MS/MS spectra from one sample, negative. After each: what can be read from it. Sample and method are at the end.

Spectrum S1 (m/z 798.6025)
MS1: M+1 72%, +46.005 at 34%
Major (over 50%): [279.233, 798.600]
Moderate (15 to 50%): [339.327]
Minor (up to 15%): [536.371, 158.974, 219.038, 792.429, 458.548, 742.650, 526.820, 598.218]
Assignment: Fragments: 536.371 C27H55NO7P-, 339.327 C22H43O2-, 279.233 C18H31O2-. Ion C45H85NO8P-, likely [M-H]- of C45H86NO8P; structure open. Likely class: Glycerophospholipids. Estimated probability 0.97. tR 1208 s. CE 21.5.

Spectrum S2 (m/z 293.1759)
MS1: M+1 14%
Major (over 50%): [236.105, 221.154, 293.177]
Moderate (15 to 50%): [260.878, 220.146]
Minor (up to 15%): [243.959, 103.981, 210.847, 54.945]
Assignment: Ion C17H25O4-, likely [M-H]- of C17H26O4; structure open. Estimated probability 0.97. tR 1210 s. CE 21.5.
Candidates for C17H26O4 [M-H]-, with the chance of each: CC(C)(C)C1=CC(O)(CCC(=O)O)C=C(C(C)(C)C)C1=O: 0.36; CCOC(=O)C1=CC(O)(C(C)(C)C)C(=O)C(C(C)(C)C)=C1: 0.04; (3,5-ditert-butyl-4-hydroxyphenyl) 3-hydroxypropanoate, CC(C)(C)c1cc(OC(=O)CCO)cc(C(C)(C)C)c1O: 0.04; not listed: 0.56

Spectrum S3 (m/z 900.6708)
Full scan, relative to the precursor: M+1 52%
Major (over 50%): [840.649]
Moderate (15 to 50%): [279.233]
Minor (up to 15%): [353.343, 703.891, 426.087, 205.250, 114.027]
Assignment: Main product ions: 840.649 C48H91NO8P-, 353.343 C23H45O2-, 279.233 C18H31O2-. Lipid: PC 18:2_23:0 (C49H94NO8P, [M+HCOO]-). tR 1228 s. CE 21.5.

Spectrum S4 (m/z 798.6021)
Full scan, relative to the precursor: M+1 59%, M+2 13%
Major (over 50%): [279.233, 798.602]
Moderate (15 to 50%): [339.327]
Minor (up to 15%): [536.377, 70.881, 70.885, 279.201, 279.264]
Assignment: Fragments: 339.327 C22H43O2-, 279.233 C18H31O2-. Ion C45H85NO8P-, likely [M-H]- of C45H86NO8P; structure open. Likely class: Glycerophospholipids. Estimated probability 0.97. tR 1229 s. CE 21.5.

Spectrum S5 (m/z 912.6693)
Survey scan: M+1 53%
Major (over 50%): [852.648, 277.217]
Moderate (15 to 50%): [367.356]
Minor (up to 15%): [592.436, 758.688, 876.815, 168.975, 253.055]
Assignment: Main product ions: 852.648 C49H91NO8P-, 592.436 C31H63NO7P-, 277.217 C18H29O2-. phosphatidylcholine; PC 18:3_24:0; C50H94NO8P; [M+HCOO]-. Chain lengths come from the fragments; sn-positions and double-bond positions are open. tR 1231 s. CE 21.5.

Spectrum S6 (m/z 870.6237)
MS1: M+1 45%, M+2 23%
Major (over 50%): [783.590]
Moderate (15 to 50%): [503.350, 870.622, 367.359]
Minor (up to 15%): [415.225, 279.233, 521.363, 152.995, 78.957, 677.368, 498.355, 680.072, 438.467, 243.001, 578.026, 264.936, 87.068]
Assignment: Fragment formulas: 783.590 C45H84O8P-, 503.350 C27H52O6P-, 415.225 C21H36O6P-, 367.359 C24H47O2-, 279.233 C18H31O2-. Ion C48H89NO10P-, likely [M-H]- of C48H90NO10P; structure open. Likely class: Glycerophospholipids. Estimated probability 0.99. tR 1237 s. CE 21.5.

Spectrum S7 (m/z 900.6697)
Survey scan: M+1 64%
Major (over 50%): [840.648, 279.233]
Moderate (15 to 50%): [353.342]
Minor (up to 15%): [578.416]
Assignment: Main product ions: 840.648 C48H91NO8P-, 353.342 C23H45O2-, 279.233 C18H31O2-. Ion C50H95NO10P-, likely [M+HCOO]- of C49H94NO8P; structure open. Likely class: Glycerophospholipids. Estimated probability 0.99. tR 1244 s. CE 21.5.

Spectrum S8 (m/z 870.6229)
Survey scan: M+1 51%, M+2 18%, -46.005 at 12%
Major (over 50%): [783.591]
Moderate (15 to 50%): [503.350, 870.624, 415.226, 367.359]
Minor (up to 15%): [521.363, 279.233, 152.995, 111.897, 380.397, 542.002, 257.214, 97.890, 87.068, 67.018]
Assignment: Main product ions: 783.591 C45H84O8P-, 503.350 C27H52O6P-. Composition C48H89NO10P-; not identified further. Likely class: Glycerophospholipids. Estimated probability 0.99. tR 1258 s. CE 21.5.

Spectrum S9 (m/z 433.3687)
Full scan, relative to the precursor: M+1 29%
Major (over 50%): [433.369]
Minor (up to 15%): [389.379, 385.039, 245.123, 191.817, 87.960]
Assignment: Composition C28H49O3-; not identified further. Estimated probability 0.97. tR 1259 s. CE 21.5.

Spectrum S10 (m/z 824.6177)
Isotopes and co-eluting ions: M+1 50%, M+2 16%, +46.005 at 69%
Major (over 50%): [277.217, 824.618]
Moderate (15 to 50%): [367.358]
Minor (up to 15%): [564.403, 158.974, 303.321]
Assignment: Fragments: 564.403 C29H59NO7P-, 367.358 C24H47O2-, 277.217 C18H29O2-. Ion C47H87NO8P-, likely [M-H]- of C47H88NO8P; structure open. Likely class: Glycerophospholipids. Estimated probability 1.00. tR 1263 s. CE 21.5.

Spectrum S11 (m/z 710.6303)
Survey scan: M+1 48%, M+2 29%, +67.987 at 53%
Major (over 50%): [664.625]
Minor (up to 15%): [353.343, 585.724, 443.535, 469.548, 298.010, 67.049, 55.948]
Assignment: Assigned ions: 664.625 C42H82NO4-, 353.343 C23H45O2-. Composition C43H84NO6-; not identified further. Estimated probability 0.96. tR 1267 s. CE 21.5.

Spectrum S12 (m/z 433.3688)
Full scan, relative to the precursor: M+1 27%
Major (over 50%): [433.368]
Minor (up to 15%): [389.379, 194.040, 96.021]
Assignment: Composition C28H49O3-; not identified further. Estimated probability 0.97. tR 1269 s. CE 21.5.

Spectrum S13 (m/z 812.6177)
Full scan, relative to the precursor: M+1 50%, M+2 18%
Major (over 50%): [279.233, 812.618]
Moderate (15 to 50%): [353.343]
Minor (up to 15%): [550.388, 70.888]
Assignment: Peaks explained: 550.388 C28H57NO7P-, 353.343 C23H45O2-, 279.233 C18H31O2-. phosphatidylethanolamine; PE 18:2_23:0; C46H88NO8P; [M-H]-. tR 1278 s. CE 21.5.

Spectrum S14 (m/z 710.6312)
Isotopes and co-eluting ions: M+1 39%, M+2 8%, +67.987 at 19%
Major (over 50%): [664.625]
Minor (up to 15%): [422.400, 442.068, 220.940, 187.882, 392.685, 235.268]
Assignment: Peaks explained: 664.625 C42H82NO4-, 422.400 C27H52NO2-. Composition C43H84NO6-; not identified further. Estimated probability 0.97. tR 1283 s. CE 21.5.

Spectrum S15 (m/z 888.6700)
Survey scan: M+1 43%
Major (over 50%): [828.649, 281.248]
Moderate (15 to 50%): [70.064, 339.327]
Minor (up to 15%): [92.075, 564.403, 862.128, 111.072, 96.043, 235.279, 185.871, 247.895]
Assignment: Assigned ions: 828.649 C47H91NO8P-, 564.403 C29H59NO7P-, 339.327 C22H43O2-, 281.248 C18H33O2-. [M+HCOO]- of PC 18:1_22:0, C48H94NO8P (rule-based lipid annotation). Chain lengths come from the fragments; sn-positions and double-bond positions are open. tR 1284 s. CE 21.5.

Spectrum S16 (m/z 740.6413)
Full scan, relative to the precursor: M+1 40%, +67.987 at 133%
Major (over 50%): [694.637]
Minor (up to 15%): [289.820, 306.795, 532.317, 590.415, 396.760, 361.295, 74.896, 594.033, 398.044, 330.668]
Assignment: Peaks explained: 694.637 C43H84NO5-, 361.295 C20H41O5-. Composition C44H86NO7-; not identified further. Likely class: Sphingolipids. Estimated probability 0.96. tR 1291 s. CE 21.5.

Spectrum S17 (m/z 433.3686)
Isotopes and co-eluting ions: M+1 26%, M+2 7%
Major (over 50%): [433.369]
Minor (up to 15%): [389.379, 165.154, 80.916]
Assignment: Composition C28H49O3-; not identified further. Estimated probability 0.98. tR 1292 s. CE 21.5.

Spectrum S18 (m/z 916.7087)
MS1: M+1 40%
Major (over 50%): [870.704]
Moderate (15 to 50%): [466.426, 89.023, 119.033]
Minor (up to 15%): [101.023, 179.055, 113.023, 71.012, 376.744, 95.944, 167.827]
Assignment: Fragments: 870.704 C50H96NO10-, 466.426 C29H56NO3-, 179.055 C6H11O6-. Composition C51H98NO12-; not identified further. Likely class: Sphingolipids. Estimated probability 0.98. tR 1301 s. CE 21.5.

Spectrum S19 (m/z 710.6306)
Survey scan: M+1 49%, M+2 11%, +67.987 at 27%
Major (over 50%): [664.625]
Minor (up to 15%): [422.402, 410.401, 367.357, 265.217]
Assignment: Composition C43H84NO6-; not identified further. Likely class: Sphingolipids. Estimated probability 1.00. tR 1304 s. CE 21.5.

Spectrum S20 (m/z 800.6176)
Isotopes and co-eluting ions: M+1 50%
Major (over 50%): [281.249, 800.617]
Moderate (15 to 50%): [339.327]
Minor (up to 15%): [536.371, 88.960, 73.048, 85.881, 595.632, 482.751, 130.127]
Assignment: Main product ions: 536.371 C27H55NO7P-, 339.327 C22H43O2-, 281.249 C18H33O2-. Ion C45H87NO8P-, likely [M-H]- of C45H88NO8P; structure open. Likely class: Glycerophospholipids. Estimated probability 1.00. tR 1306 s. CE 21.5.

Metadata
Sample origin: Solanum lycopersicum
Acquired on: Thermo Q Exactive Plus Orbitrap
Extract: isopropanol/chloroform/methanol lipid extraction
Material: roots
Strain: Moneymaker
Treatment: hypoxia (48 h waterlogging)
Method: C30 reversed phase, negative mode
Run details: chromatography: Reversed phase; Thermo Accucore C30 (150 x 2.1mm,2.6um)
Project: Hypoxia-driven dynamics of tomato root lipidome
